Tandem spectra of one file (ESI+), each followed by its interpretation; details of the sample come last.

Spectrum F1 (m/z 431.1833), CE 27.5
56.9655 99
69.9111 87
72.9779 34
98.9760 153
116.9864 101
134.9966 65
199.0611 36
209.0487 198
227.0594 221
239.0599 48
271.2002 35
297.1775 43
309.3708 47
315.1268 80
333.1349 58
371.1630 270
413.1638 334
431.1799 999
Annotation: No confident match or formula.

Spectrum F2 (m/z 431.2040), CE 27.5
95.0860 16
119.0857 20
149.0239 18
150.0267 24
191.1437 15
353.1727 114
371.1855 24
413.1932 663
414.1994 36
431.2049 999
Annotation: Likely formula C22H32O7 ([M+Na]+, ion C22H32NaO7+).
Peak assignments: 353.1727: C20H26NaO4+ loss of C2H6O3; 413.1932: C22H30NaO6+ loss of H2O; 431.2049: precursor

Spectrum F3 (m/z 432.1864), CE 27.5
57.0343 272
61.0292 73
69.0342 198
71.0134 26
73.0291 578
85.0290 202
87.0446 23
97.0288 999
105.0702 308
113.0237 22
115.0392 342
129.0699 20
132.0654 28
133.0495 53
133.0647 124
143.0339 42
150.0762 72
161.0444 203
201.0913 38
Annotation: Likely formula C19H26O10 ([M+NH4]+, ion C19H30NO10+). Class: Organooxygen compounds.
Peak assignments: 57.0343: C3H5O+; 61.0292: C2H5O2+; 69.0342: C4H5O+; 73.0291: C3H5O2+; 85.0290: C4H5O2+; 97.0288: C5H5O2+; 105.0702: C8H9+; 115.0392: C5H7O3+; 133.0495: C5H9O4+; 133.0647: C9H9O+; 143.0339: C6H7O4+; 150.0762: C5H12NO4+; 161.0444: C6H9O5+

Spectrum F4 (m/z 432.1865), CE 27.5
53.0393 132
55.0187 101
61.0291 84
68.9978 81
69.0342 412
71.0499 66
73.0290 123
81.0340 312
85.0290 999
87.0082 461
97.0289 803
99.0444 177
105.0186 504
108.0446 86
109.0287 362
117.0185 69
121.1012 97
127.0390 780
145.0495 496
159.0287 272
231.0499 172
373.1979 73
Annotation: C19H26O10, [M+NH4]+, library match (level 2). SMILES Cc1cc(OC2OC(COC(=O)CC(=O)O)C(O)C(O)C2O)c(C(C)C)cc1O No standard was run, so an isomer is possible. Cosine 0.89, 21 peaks.
Peak assignments: 53.0393: C4H5+; 55.0187: C3H3O+; 61.0291: C2H5O2+; 68.9978: C3HO2+; 69.0342: C4H5O+; 71.0499: C4H7O+; 73.0290: C3H5O2+; 81.0340: C5H5O+; 85.0290: C4H5O2+; 87.0082: C3H3O3+; 97.0289: C5H5O2+; 99.0444: C5H7O2+; 105.0186: C3H5O4+; 108.0446: C6H6NO+; 109.0287: C6H5O2+; 117.0185: C4H5O4+; 127.0390: C6H7O3+; 145.0495: C6H9O4+; 159.0287: C6H7O5+

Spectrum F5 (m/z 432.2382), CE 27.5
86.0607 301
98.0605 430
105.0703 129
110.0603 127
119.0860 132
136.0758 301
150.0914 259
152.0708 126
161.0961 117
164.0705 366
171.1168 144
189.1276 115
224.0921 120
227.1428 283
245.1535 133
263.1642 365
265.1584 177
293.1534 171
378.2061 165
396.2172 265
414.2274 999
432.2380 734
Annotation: The ion is C24H34NO6+.
Peak assignments: 86.0607: C4H8NO+; 98.0605: C5H8NO+; 105.0703: C8H9+; 110.0603: C6H8NO+; 119.0860: C9H11+; 136.0758: C8H10NO+; 150.0914: C9H12NO+; 152.0708: C8H10NO2+; 161.0961: C11H13O+; 164.0705: C9H10NO2+; 171.1168: C13H15+; 189.1276: C13H17O+; 224.0921: C11H14NO4+; 227.1428: C16H19O+; 245.1535: C16H21O2+ loss of C8H13NO4; 263.1642: C16H23O3+ loss of C8H11NO3; 265.1584: C19H21O+ loss of C5H13NO5; 378.2061: C24H28NO3+ loss of 3 H2O; 396.2172: C24H30NO4+ loss of 2 H2O; 414.2274: C24H32NO5+ loss of H2O; 432.2380: precursor

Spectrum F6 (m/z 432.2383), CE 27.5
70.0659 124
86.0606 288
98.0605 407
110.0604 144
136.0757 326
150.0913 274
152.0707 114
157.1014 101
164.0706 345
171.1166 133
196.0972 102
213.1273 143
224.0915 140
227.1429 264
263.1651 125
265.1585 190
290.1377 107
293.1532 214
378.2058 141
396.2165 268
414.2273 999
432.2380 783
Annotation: The ion is C24H34NO6+.
Peak assignments: 70.0659: C4H8N+; 86.0606: C4H8NO+; 98.0605: C5H8NO+; 110.0604: C6H8NO+; 136.0757: C8H10NO+; 150.0913: C9H12NO+; 152.0707: C8H10NO2+; 157.1014: C12H13+; 164.0706: C9H10NO2+; 171.1166: C13H15+; 196.0972: C10H14NO3+; 213.1273: C15H17O+; 224.0915: C11H14NO4+; 227.1429: C16H19O+; 263.1651: C16H23O3+ loss of C8H11NO3; 265.1585: C19H21O+ loss of C5H13NO5; 378.2058: C24H28NO3+ loss of 3 H2O; 396.2165: C24H30NO4+ loss of 2 H2O; 414.2273: C24H32NO5+ loss of H2O; 432.2380: precursor

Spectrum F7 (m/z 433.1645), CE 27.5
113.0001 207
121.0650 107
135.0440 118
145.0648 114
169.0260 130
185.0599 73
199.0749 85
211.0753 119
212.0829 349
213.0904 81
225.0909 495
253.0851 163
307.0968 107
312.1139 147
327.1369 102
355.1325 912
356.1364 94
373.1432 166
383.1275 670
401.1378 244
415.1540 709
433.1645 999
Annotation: The ion is C26H25O6+.
Peak assignments: 121.0650: C8H9O+; 135.0440: C8H7O2+; 145.0648: C10H9O+; 185.0599: C12H9O2+; 199.0749: C13H11O2+; 211.0753: C14H11O2+; 212.0829: C14H12O2+•; 213.0904: C14H13O2+; 225.0909: C15H13O2+; 307.0968: C19H15O4+ loss of C7H10O2; 312.1139: C22H16O2+•; 355.1325: C24H19O3+ loss of C2H6O3; 373.1432: C24H21O4+ loss of C2H4O2; 383.1275: C25H19O4+ loss of CH6O2; 401.1378: C25H21O5+ loss of CH4O; 415.1540: C26H23O5+ loss of H2O; 433.1645: precursor

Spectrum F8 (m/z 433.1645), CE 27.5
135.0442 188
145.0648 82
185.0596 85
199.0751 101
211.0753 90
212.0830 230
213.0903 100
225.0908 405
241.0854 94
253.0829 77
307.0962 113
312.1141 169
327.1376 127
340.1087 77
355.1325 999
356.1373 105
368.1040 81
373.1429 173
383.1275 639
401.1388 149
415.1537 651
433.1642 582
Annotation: The ion is C26H25O6+.
Peak assignments: 135.0442: C8H7O2+; 145.0648: C10H9O+; 185.0596: C12H9O2+; 199.0751: C13H11O2+; 211.0753: C14H11O2+; 212.0830: C14H12O2+•; 225.0908: C15H13O2+; 241.0854: C15H13O3+ loss of C11H12O3; 307.0962: C19H15O4+ loss of C7H10O2; 312.1141: C22H16O2+•; 327.1376: C23H19O2+ loss of C3H6O4; 355.1325: C24H19O3+ loss of C2H6O3; 373.1429: C24H21O4+ loss of C2H4O2; 383.1275: C25H19O4+ loss of CH6O2; 401.1388: C25H21O5+ loss of CH4O; 415.1537: C26H23O5+ loss of H2O; 433.1642: precursor

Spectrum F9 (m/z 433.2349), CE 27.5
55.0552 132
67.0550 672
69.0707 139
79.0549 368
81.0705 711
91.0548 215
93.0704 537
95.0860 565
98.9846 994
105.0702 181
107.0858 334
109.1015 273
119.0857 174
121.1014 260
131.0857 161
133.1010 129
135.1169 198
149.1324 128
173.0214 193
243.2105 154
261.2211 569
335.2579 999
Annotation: Likely formula C21H37O7P ([M+H]+, ion C21H38O7P+).
Peak assignments: 55.0552: C4H7+; 67.0550: C5H7+; 69.0707: C5H9+; 79.0549: C6H7+; 81.0705: C6H9+; 91.0548: C7H7+; 93.0704: C7H9+; 95.0860: C7H11+; 98.9846: H4O4P+; 105.0702: C8H9+; 107.0858: C8H11+; 109.1015: C8H13+; 119.0857: C9H11+; 121.1014: C9H13+; 131.0857: C10H11+; 133.1010: C10H13+; 135.1169: C10H15+; 149.1324: C11H17+; 173.0214: C3H10O6P+; 243.2105: C18H27+ loss of C3H11O7P; 261.2211: C18H29O+ loss of C3H9O6P; 335.2579: C21H35O3+ loss of H3PO4

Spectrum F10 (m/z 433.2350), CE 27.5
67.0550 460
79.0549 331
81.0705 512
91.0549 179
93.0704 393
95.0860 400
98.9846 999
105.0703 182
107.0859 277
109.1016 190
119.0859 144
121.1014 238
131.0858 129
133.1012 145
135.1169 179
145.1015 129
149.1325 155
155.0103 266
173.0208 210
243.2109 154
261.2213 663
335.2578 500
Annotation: Likely formula C21H37O7P ([M+H]+, ion C21H38O7P+).
Peak assignments: 67.0550: C5H7+; 79.0549: C6H7+; 81.0705: C6H9+; 91.0549: C7H7+; 93.0704: C7H9+; 95.0860: C7H11+; 98.9846: H4O4P+; 105.0703: C8H9+; 107.0859: C8H11+; 109.1016: C8H13+; 119.0859: C9H11+; 121.1014: C9H13+; 131.0858: C10H11+; 133.1012: C10H13+; 135.1169: C10H15+; 145.1015: C11H13+; 149.1325: C11H17+; 155.0103: C3H8O5P+; 173.0208: C3H10O6P+; 243.2109: C18H27+ loss of C3H11O7P; 261.2213: C18H29O+ loss of C3H9O6P; 335.2578: C21H35O3+ loss of H3PO4

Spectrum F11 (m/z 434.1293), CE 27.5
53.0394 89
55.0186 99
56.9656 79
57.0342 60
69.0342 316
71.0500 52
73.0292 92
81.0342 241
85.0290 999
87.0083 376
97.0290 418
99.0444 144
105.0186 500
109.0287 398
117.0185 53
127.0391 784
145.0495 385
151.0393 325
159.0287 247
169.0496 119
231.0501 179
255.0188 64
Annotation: The ion is C17H24NO12+.
Peak assignments: 53.0394: C4H5+; 55.0186: C3H3O+; 57.0342: C3H5O+; 69.0342: C4H5O+; 71.0500: C4H7O+; 73.0292: C3H5O2+; 81.0342: C5H5O+; 85.0290: C4H5O2+; 87.0083: C3H3O3+; 97.0290: C5H5O2+; 99.0444: C5H7O2+; 105.0186: C3H5O4+; 109.0287: C6H5O2+; 117.0185: C4H5O4+; 127.0391: C6H7O3+; 145.0495: C6H9O4+; 151.0393: C8H7O3+; 159.0287: C6H7O5+; 169.0496: C8H9O4+; 231.0501: C9H11O7+

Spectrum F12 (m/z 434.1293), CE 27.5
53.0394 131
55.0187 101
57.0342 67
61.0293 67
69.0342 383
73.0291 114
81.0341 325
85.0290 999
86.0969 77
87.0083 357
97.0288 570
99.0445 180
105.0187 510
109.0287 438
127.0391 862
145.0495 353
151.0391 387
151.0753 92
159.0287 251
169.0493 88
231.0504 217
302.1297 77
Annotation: The ion is C17H24NO12+.
Peak assignments: 53.0394: C4H5+; 55.0187: C3H3O+; 57.0342: C3H5O+; 61.0293: C2H5O2+; 69.0342: C4H5O+; 73.0291: C3H5O2+; 81.0341: C5H5O+; 85.0290: C4H5O2+; 87.0083: C3H3O3+; 97.0288: C5H5O2+; 99.0445: C5H7O2+; 105.0187: C3H5O4+; 109.0287: C6H5O2+; 127.0391: C6H7O3+; 145.0495: C6H9O4+; 151.0391: C8H7O3+; 151.0753: C9H11O2+; 159.0287: C6H7O5+; 169.0493: C8H9O4+; 231.0504: C9H11O7+

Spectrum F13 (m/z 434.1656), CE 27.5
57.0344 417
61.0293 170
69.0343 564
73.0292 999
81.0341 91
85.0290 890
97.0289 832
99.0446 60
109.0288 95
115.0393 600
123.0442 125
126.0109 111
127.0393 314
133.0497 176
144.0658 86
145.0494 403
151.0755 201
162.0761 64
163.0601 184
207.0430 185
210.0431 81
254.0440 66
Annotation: Likely formula C18H24O11 ([M+NH4]+, ion C18H28NO11+).
Peak assignments: 57.0344: C3H5O+; 61.0293: C2H5O2+; 69.0343: C4H5O+; 73.0292: C3H5O2+; 81.0341: C5H5O+; 85.0290: C4H5O2+; 97.0289: C5H5O2+; 99.0446: C5H7O2+; 109.0288: C6H5O2+; 115.0393: C5H7O3+; 123.0442: C7H7O2+; 127.0393: C6H7O3+; 133.0497: C5H9O4+; 145.0494: C6H9O4+; 151.0755: C9H11O2+; 162.0761: C6H12NO4+; 163.0601: C6H11O5+
Possible structures for C18H24O11 [M+NH4]+ (probability): O=C(OC1OC(COC2OCC(O)C(O)C2O)C(O)C(O)C1O)c1ccccc1 (49%); Paeonicluside, O=Cc1ccccc1OC1OC(COC2OCC(O)C(O)C2O)C(O)C(O)C1O (7%); other (44%)

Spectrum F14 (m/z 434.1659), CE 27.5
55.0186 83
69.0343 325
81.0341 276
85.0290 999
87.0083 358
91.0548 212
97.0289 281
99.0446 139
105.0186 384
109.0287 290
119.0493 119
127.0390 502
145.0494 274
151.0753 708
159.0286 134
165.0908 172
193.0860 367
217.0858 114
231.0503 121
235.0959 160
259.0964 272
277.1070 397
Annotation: Likely formula C18H24O11 ([M+NH4]+, ion C18H28NO11+).
Peak assignments: 55.0186: C3H3O+; 69.0343: C4H5O+; 81.0341: C5H5O+; 85.0290: C4H5O2+; 87.0083: C3H3O3+; 91.0548: C7H7+; 97.0289: C5H5O2+; 99.0446: C5H7O2+; 105.0186: C3H5O4+; 109.0287: C6H5O2+; 119.0493: C8H7O+; 127.0390: C6H7O3+; 145.0494: C6H9O4+; 151.0753: C9H11O2+; 159.0286: C6H7O5+; 165.0908: C10H13O2+; 193.0860: C11H13O3+; 217.0858: C13H13O3+; 231.0503: C9H11O7+; 235.0959: C13H15O4+ loss of C5H13NO7; 259.0964: C15H15O4+ loss of C3H13NO7; 277.1070: C15H17O5+ loss of C3H11NO6
Possible structures for C18H24O11 [M+NH4]+ (probability): COc1cc(CCOC2OC(COC(=O)CC(=O)O)C(O)C(O)C2O)ccc1O (in silico) (9%); COc1ccc(CCOC2OC(COC(=O)CC(=O)O)C(O)C(O)C2O)cc1O (in silico) (3%); other (88%)

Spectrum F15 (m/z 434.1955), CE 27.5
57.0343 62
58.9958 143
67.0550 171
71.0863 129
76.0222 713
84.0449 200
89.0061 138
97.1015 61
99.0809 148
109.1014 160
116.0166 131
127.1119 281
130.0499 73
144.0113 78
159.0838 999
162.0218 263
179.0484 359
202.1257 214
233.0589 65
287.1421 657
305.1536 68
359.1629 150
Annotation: Likely formula C18H31N3O7S ([M+H]+, ion C18H32N3O7S+).
Peak assignments: 57.0343: C3H5O+; 58.9958: C2H3S+; 67.0550: C5H7+; 71.0863: C5H11+; 76.0222: C2H6NS+; 84.0449: C4H6NO+; 89.0061: C3H5OS+; 97.1015: C7H13+; 99.0809: C6H11O+; 109.1014: C8H13+; 116.0166: C4H6NOS+; 127.1119: C8H15O+; 130.0499: C5H8NO3+; 144.0113: C5H6NO2S+; 159.0838: C8H15OS+; 162.0218: C5H8NO3S+; 179.0484: C5H11N2O3S+; 202.1257: C10H20NOS+; 233.0589: C8H13N2O4S+; 287.1421: C13H23N2O3S+ loss of C5H9NO4; 305.1536: C13H25N2O4S+ loss of C5H7NO3; 359.1629: C16H27N2O5S+ loss of C2H5NO2
Possible structures for C18H31N3O7S [M+H]+ (probability): CCCCCC(=O)CCSCC(NC(=O)CCC(N)C(=O)O)C(=O)NCC(=O)O (in silico) (21%); other (79%)

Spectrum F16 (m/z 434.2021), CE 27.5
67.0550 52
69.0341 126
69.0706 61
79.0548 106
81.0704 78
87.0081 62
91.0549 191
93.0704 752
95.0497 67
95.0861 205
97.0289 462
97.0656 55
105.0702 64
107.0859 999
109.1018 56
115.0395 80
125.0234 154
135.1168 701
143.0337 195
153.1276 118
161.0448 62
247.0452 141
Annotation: Likely formula C19H28O10 ([M+NH4]+, ion C19H32NO10+).
Peak assignments: 67.0550: C5H7+; 69.0341: C4H5O+; 69.0706: C5H9+; 79.0548: C6H7+; 81.0704: C6H9+; 87.0081: C3H3O3+; 91.0549: C7H7+; 93.0704: C7H9+; 95.0497: C6H7O+; 95.0861: C7H11+; 97.0289: C5H5O2+; 97.0656: C6H9O+; 105.0702: C8H9+; 107.0859: C8H11+; 109.1018: C8H13+; 115.0395: C5H7O3+; 125.0234: C6H5O3+; 135.1168: C10H15+; 143.0337: C6H7O4+; 153.1276: C10H17O+; 161.0448: C6H9O5+; 247.0452: C9H11O8+ loss of C10H21NO2

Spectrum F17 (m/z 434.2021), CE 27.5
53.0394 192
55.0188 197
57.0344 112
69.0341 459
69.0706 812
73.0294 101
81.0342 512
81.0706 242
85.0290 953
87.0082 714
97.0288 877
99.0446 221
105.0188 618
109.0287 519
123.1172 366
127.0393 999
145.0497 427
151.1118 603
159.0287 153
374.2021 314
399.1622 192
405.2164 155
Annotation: Likely formula C19H28O10 ([M+NH4]+, ion C19H32NO10+).
Peak assignments: 53.0394: C4H5+; 55.0188: C3H3O+; 57.0344: C3H5O+; 69.0341: C4H5O+; 69.0706: C5H9+; 73.0294: C3H5O2+; 81.0342: C5H5O+; 81.0706: C6H9+; 85.0290: C4H5O2+; 87.0082: C3H3O3+; 97.0288: C5H5O2+; 99.0446: C5H7O2+; 105.0188: C3H5O4+; 109.0287: C6H5O2+; 123.1172: C9H15+; 127.0393: C6H7O3+; 145.0497: C6H9O4+; 151.1118: C10H15O+; 159.0287: C6H7O5+

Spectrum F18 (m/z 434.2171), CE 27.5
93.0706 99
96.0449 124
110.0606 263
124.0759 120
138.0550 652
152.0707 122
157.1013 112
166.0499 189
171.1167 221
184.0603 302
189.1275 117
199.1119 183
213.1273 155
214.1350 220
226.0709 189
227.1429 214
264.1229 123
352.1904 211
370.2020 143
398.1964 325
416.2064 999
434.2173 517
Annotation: The ion is C23H32NO7+.
Peak assignments: 93.0706: C7H9+; 96.0449: C5H6NO+; 110.0606: C6H8NO+; 124.0759: C7H10NO+; 138.0550: C7H8NO2+; 152.0707: C8H10NO2+; 157.1013: C12H13+; 166.0499: C8H8NO3+; 171.1167: C13H15+; 184.0603: C8H10NO4+; 189.1275: C13H17O+; 199.1119: C14H15O+; 213.1273: C15H17O+; 214.1350: C15H18O+•; 226.0709: C10H12NO5+; 227.1429: C16H19O+; 264.1229: C14H18NO4+ loss of C9H14O3; 352.1904: C22H26NO3+ loss of CH6O4; 370.2020: C22H28NO4+ loss of CH2O2 + H2O; 398.1964: C23H28NO5+ loss of 2 H2O; 416.2064: C23H30NO6+ loss of H2O; 434.2173: precursor

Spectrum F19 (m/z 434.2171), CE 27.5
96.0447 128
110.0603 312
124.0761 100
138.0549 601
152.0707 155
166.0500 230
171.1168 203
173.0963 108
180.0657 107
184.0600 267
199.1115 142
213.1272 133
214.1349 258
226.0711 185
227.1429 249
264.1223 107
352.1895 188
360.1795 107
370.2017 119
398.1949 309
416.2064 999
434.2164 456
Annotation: The ion is C23H32NO7+.
Peak assignments: 96.0447: C5H6NO+; 110.0603: C6H8NO+; 124.0761: C7H10NO+; 138.0549: C7H8NO2+; 152.0707: C8H10NO2+; 166.0500: C8H8NO3+; 171.1168: C13H15+; 173.0963: C12H13O+; 180.0657: C9H10NO3+; 184.0600: C8H10NO4+; 199.1115: C14H15O+; 213.1272: C15H17O+; 214.1349: C15H18O+•; 226.0711: C10H12NO5+; 227.1429: C16H19O+; 352.1895: C19H28O6+•; 370.2017: C22H28NO4+ loss of CH2O2 + H2O; 416.2064: C23H30NO6+ loss of H2O; 434.2164: precursor

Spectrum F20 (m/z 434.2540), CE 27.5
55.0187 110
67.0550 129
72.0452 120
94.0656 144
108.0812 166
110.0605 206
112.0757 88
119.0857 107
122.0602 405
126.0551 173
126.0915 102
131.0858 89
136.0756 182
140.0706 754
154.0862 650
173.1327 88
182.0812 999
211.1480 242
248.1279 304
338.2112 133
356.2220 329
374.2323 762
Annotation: The ion is C24H36NO6+.
Peak assignments: 55.0187: C3H3O+; 67.0550: C5H7+; 72.0452: C3H6NO+; 94.0656: C6H8N+; 108.0812: C7H10N+; 110.0605: C6H8NO+; 112.0757: C6H10NO+; 119.0857: C9H11+; 122.0602: C7H8NO+; 126.0551: C6H8NO2+; 126.0915: C7H12NO+; 131.0858: C10H11+; 136.0756: C8H10NO+; 140.0706: C7H10NO2+; 154.0862: C8H12NO2+; 173.1327: C13H17+; 182.0812: C9H12NO3+; 211.1480: C16H19+; 248.1279: C14H18NO3+ loss of C10H18O3; 338.2112: C22H28NO2+ loss of C2H8O4; 356.2220: C22H30NO3+ loss of C2H6O3; 374.2323: C22H32NO4+ loss of C2H4O2

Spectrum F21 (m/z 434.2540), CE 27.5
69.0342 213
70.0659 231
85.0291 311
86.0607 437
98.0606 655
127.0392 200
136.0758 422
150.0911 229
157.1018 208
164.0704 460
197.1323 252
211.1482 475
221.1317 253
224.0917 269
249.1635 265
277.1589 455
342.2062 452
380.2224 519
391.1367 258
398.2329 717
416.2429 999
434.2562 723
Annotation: Likely formula C24H35NO6 ([M+H]+, ion C24H36NO6+).
Peak assignments: 69.0342: C4H5O+; 70.0659: C4H8N+; 85.0291: C4H5O2+; 86.0607: C4H8NO+; 98.0606: C5H8NO+; 127.0392: C6H7O3+; 136.0758: C8H10NO+; 150.0911: C9H12NO+; 157.1018: C12H13+; 164.0704: C9H10NO2+; 197.1323: C15H17+; 211.1482: C16H19+; 224.0917: C11H14NO4+; 342.2062: C21H28NO3+ loss of C3H8O3; 380.2224: C24H30NO3+ loss of 3 H2O; 398.2329: C24H32NO4+ loss of 2 H2O; 416.2429: C24H34NO5+ loss of H2O; 434.2562: precursor

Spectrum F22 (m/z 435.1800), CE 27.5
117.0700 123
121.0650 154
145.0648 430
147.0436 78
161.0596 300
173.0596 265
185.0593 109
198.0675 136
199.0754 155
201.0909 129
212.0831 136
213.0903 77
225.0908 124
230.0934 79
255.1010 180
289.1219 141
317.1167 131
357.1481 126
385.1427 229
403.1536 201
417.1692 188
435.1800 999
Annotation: The ion is C26H27O6+.
Peak assignments: 117.0700: C9H9+; 121.0650: C8H9O+; 145.0648: C10H9O+; 147.0436: C9H7O2+; 161.0596: C10H9O2+; 173.0596: C11H9O2+; 185.0593: C12H9O2+; 198.0675: C13H10O2+•; 199.0754: C13H11O2+; 201.0909: C13H13O2+; 212.0831: C14H12O2+•; 225.0908: C15H13O2+; 230.0934: C14H14O3+•; 255.1010: C16H15O3+ loss of C10H12O3; 289.1219: C20H17O2+ loss of C6H10O4; 317.1167: C21H17O3+ loss of C5H10O3; 357.1481: C24H21O3+ loss of C2H6O3; 403.1536: C25H23O5+ loss of CH4O; 417.1692: C26H25O5+ loss of H2O; 435.1800: precursor

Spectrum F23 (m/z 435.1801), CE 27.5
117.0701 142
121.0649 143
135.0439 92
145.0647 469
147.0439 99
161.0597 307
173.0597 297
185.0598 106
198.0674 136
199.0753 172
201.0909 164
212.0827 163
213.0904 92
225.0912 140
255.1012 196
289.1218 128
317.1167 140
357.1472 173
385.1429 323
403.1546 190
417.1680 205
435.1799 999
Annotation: The ion is C26H27O6+.
Peak assignments: 117.0701: C9H9+; 121.0649: C8H9O+; 135.0439: C8H7O2+; 145.0647: C10H9O+; 147.0439: C9H7O2+; 161.0597: C10H9O2+; 173.0597: C11H9O2+; 185.0598: C12H9O2+; 198.0674: C13H10O2+•; 199.0753: C13H11O2+; 201.0909: C13H13O2+; 212.0827: C14H12O2+•; 213.0904: C14H13O2+; 225.0912: C15H13O2+; 255.1012: C16H15O3+ loss of C10H12O3; 289.1218: C20H17O2+ loss of C6H10O4; 317.1167: C21H17O3+ loss of C5H10O3; 385.1429: C25H21O4+ loss of CH6O2; 403.1546: C25H23O5+ loss of CH4O; 435.1799: precursor

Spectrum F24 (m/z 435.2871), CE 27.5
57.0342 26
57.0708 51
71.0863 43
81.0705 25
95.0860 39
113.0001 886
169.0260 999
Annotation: Likely formula C22H43O6P ([M+H]+, ion C22H44O6P+).
Peak assignments: 57.0708: C4H9+; 71.0863: C5H11+; 113.0001: CH6O4P+; 169.0260: C4H10O5P+
Possible structures for C22H43O6P [M+H]+ (probability): CCCCCCCCC=CCCCCCCC=COCC(O)COP(=O)(O)OC (in silico) (15%); other (85%)

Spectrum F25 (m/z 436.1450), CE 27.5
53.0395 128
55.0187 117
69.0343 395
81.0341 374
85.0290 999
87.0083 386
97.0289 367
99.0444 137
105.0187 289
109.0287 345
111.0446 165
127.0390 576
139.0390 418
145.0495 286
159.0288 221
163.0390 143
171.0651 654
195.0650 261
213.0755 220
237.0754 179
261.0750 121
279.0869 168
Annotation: The ion is C17H26NO12+.
Peak assignments: 53.0395: C4H5+; 55.0187: C3H3O+; 69.0343: C4H5O+; 81.0341: C5H5O+; 85.0290: C4H5O2+; 87.0083: C3H3O3+; 97.0289: C5H5O2+; 99.0444: C5H7O2+; 105.0187: C3H5O4+; 109.0287: C6H5O2+; 111.0446: C6H7O2+; 127.0390: C6H7O3+; 139.0390: C7H7O3+; 145.0495: C6H9O4+; 159.0288: C6H7O5+; 163.0390: C9H7O3+; 171.0651: C8H11O4+; 195.0650: C10H11O4+; 213.0755: C10H13O5+; 237.0754: C12H13O5+ loss of C5H13NO7; 279.0869: C14H15O6+ loss of C3H11NO6

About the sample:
Species named by the depositors: Leonurus japonicus
Mass spectrometer: Q Exactive
Title: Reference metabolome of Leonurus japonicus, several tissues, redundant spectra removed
